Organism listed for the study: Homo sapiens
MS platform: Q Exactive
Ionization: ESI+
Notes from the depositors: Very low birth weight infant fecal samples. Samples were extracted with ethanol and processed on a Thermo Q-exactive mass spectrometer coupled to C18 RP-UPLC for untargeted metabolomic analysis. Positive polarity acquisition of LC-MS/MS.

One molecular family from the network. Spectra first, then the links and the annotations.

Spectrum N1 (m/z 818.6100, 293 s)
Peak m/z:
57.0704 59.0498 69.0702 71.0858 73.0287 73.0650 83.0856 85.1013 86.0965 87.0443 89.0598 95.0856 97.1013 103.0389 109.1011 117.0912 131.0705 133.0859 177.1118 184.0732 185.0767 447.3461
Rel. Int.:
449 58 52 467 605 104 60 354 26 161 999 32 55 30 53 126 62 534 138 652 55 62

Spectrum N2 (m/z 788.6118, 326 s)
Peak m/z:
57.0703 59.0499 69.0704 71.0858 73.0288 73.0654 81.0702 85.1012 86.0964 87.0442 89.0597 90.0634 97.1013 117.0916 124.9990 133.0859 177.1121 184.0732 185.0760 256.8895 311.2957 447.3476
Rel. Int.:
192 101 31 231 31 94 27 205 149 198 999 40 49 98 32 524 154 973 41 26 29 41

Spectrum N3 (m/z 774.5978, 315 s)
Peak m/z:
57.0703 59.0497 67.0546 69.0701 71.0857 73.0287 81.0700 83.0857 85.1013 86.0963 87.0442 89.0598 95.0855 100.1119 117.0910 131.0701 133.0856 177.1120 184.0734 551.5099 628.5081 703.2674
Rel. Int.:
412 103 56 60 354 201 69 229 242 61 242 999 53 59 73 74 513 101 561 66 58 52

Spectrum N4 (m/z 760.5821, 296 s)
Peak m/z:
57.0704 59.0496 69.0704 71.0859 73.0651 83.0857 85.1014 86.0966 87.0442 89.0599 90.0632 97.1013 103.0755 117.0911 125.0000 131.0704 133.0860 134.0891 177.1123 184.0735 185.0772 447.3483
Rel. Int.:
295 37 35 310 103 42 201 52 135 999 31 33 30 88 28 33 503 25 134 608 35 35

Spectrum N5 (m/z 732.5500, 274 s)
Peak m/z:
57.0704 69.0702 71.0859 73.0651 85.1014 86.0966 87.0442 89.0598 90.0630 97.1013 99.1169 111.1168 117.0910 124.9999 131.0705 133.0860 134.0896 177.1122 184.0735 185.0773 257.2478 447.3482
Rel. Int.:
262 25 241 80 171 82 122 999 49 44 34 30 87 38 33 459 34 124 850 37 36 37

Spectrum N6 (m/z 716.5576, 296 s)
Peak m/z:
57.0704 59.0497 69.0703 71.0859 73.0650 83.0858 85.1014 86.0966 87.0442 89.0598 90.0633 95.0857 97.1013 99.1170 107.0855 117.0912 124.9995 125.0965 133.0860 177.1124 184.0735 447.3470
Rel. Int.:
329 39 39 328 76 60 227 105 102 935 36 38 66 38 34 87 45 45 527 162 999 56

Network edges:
N4 - N6: 44.0245 (+C2H4O)
N5 - N6: 15.9924 (+O)
N2 - N6: 72.0541 (+C4H8O)
N1 - N6: 102.0524 (+C8H6)
N3 - N6: 58.0402 (+C3H6O)

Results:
N6: Level 3: PC O-32:2 | C40H78NO7P | [M+H]+.
N4: Lipid: PC 34:1 (C42H82NO8P, [M+H]+). Only the total of carbons and double bonds is known.
N5: Level 3: PC 32:1 | C40H78NO8P | [M+H]+. Sum composition; the individual chains are not resolved.
N2: [M+H]+ of PC 36:1, C44H86NO8P (rule-based lipid annotation). Sum composition; the individual chains are not resolved.
N1: [M+H]+ of PC O-40:7, C48H84NO7P (rule-based lipid annotation). Only the total of carbons and double bonds is known.
N3: Fragments are those of a phosphatidylcholine. Mass fits PC 35:1, C43H84NO8P, as [M+H]+.
